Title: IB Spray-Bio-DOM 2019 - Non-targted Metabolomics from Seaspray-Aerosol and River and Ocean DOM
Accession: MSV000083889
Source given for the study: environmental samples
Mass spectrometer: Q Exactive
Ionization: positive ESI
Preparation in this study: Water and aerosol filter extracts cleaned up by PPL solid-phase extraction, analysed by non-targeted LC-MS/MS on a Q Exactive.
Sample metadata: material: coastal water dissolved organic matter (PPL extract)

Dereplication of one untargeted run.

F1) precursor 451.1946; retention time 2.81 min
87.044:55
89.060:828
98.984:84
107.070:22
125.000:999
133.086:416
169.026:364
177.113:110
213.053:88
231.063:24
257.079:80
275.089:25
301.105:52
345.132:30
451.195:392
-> C16H36O12P+; most likely C16H35O12P as [M+H]+. No structure assigned. Class: Organic phosphoric acids and derivatives.
Structure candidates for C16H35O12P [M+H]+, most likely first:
- O=P(O)(O)OCCOCCOCCOCCOCCOCCOCCOCCO (in silico), p=0.10
- O=P(O)(OCCOCCOCCOCCO)OCCOCCOCCOCCO (in silico), p=0.06
- other, p=0.84

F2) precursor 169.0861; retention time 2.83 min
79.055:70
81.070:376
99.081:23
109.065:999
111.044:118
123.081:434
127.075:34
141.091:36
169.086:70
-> Fragments: 123.081 C8H11O+, 111.044 C6H7O2+, 109.065 C7H9O+, 81.070 C6H9+. C9H13O3+; most likely C9H12O3 as [M+H]+. No structure assigned.
Structure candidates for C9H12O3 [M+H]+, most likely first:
- 3-methyl-2-(3-oxobutyl)-2H-furan-5-one, CC(=O)CCC1OC(=O)C=C1C, p=0.14
- 3,5-dimethyl-5-(2-oxopropyl)furan-2-one, CC(=O)CC1(C)C=C(C)C(=O)O1, p=0.14
- CC(=O)CCC1=C(C)COC1=O (in silico), p=0.05
- other, p=0.67

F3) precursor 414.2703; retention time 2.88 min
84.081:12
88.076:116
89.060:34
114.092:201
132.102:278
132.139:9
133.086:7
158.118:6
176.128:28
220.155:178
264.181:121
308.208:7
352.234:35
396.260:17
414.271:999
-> Peaks explained: 132.102 C6H14NO2+, 114.092 C6H12NO+. The ion is C18H40NO9+.

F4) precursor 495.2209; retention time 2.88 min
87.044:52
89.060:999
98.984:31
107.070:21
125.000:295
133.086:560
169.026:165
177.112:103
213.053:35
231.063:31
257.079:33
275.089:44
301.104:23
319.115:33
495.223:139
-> Fragments: 169.026 C4H10O5P+, 125.000 C2H6O4P+, 89.060 C4H9O2+. C18H40O13P+; most likely C18H39O13P as [M+H]+. No structure assigned. Class: Organic phosphoric acids and derivatives.
Structure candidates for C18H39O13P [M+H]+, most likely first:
- tris[2-[2-(2-hydroxyethoxy)ethoxy]ethyl] phosphate, O=P(OCCOCCOCCO)(OCCOCCOCCO)OCCOCCOCCO, p=0.08
- O=P(O)(O)OCCOCCOCCOCCOCCOCCOCCOCCOCCO (in silico), p=0.04
- other, p=0.88

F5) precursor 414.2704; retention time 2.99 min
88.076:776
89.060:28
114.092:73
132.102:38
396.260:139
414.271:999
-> The ion is C18H40NO9+.

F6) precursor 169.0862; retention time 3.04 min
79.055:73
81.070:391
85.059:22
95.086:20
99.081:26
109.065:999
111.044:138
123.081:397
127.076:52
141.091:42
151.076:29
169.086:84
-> C9H13O3+; most likely C9H12O3 as [M+H]+. No structure assigned.
Structure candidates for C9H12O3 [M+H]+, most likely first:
- 3-methyl-2-(3-oxobutyl)-2H-furan-5-one, CC(=O)CCC1OC(=O)C=C1C, p=0.14
- 3,5-dimethyl-5-(2-oxopropyl)furan-2-one, CC(=O)CC1(C)C=C(C)C(=O)O1, p=0.14
- CC(=O)CCC1=C(C)COC1=O (in silico), p=0.05
- other, p=0.67

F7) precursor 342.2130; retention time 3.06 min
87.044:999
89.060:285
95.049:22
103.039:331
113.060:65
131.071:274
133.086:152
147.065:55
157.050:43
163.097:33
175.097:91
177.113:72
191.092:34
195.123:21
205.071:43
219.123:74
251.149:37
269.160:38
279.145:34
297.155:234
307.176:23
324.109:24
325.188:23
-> Fragment formulas: 103.039 C4H7O3+, 87.044 C4H7O2+. C14H32NO8+; most likely C14H28O8 as [M+NH4]+. No structure assigned.
Structure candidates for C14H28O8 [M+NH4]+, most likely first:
- CCOC(=O)COCCOCCOCCOCCOCCO, p=0.13
- formylmethyl hexaethylene glycol, O=CCOCCOCCOCCOCCOCCOCCO, p=0.09
- other, p=0.78

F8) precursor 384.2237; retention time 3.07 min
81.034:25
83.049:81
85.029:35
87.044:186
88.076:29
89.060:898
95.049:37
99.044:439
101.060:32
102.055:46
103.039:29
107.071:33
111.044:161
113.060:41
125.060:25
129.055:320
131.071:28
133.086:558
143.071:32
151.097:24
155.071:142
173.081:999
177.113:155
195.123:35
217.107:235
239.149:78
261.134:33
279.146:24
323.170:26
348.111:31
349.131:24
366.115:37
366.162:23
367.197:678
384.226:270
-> Assigned ions: 173.081 C8H13O4+, 89.060 C4H9O2+. C16H34NO9+; most likely C16H30O9 as [M+NH4]+. No structure assigned.
Structure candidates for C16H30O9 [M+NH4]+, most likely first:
- OCCOCCOCCOCCOCCOC1COC2C(O)COC12 (in silico), p=0.17
- other, p=0.83

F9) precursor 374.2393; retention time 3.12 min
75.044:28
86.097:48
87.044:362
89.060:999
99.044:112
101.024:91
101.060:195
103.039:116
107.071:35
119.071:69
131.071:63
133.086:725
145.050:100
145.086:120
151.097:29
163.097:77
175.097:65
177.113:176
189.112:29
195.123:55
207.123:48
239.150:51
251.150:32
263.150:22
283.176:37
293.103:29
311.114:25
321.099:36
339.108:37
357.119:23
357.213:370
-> C15H36NO9+; most likely C15H32O9 as [M+NH4]+. No structure assigned. Class: Glycerolipids.

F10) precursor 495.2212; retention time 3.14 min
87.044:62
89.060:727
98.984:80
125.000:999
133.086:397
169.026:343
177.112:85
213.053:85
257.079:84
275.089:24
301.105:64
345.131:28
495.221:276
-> Assigned ions: 169.026 C4H10O5P+, 125.000 C2H6O4P+, 89.060 C4H9O2+. C18H40O13P+; most likely C18H39O13P as [M+H]+. No structure assigned. Class: Organic phosphoric acids and derivatives.
Structure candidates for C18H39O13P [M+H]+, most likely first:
- O=P(O)(O)OCCOCCOCCOCCOCCOCCOCCOCCOCCO (in silico), p=0.19
- tris[2-[2-(2-hydroxyethoxy)ethoxy]ethyl] phosphate, O=P(OCCOCCOCCO)(OCCOCCOCCO)OCCOCCOCCO, p=0.05
- other, p=0.76

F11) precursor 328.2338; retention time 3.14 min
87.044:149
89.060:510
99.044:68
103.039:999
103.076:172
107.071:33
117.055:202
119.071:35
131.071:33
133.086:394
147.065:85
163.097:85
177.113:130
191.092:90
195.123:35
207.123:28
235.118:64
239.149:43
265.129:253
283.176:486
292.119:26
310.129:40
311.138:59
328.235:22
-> Fragments: 283.176 C12H27O7+, 103.039 C4H7O3+, 89.060 C4H9O2+. C14H34NO7+; most likely C14H30O7 as [M+NH4]+. No structure assigned. Class: Organooxygen compounds.

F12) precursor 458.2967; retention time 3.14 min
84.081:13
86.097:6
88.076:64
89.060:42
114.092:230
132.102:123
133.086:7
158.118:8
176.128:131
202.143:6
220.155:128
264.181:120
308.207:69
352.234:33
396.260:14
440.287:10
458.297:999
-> Best ion formula, uncertain: C20H44NO10+.

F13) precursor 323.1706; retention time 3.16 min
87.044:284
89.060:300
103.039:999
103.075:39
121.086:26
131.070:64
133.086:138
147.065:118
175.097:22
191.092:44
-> Main product ions: 103.039 C4H7O3+, 89.060 C4H9O2+, 87.044 C4H7O2+. The ion is C14H27O8+.

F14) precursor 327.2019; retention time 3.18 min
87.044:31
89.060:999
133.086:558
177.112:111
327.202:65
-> The ion is C14H31O8+. Class: Organooxygen compounds.

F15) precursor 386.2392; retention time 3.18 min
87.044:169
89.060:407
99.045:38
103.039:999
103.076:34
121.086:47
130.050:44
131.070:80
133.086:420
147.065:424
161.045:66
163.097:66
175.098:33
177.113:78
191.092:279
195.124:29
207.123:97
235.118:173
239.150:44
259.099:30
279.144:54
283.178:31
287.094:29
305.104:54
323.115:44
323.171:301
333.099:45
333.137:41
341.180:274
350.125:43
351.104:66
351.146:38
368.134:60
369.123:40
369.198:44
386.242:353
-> C16H36NO9+; most likely C16H32O9 as [M+NH4]+. No structure assigned.
Structure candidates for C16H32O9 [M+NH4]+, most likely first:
- CCOC(=O)COCCOCCOCCOCCOCCOCCO, p=0.14
- other, p=0.86

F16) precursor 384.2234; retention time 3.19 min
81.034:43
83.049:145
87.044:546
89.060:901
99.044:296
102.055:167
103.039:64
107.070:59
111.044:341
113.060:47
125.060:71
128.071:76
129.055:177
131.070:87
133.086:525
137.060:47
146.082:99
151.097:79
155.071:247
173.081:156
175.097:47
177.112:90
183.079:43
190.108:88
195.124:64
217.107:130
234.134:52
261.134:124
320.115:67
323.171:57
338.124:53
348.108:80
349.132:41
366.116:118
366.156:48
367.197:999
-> The ion is C16H34NO9+.

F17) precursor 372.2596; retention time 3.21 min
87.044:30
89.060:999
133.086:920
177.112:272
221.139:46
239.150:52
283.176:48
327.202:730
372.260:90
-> C16H38NO8+; most likely C16H34O8 as [M+NH4]+. No structure assigned. Class: Organooxygen compounds.
Structure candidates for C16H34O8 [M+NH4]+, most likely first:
- CCOCCOCCOCCOCCOCCOCCOCCO, p=0.20
- other, p=0.80

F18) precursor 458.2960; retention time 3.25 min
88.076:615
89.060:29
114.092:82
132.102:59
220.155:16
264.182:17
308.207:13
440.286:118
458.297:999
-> Best ion formula, uncertain: C20H44NO10+.
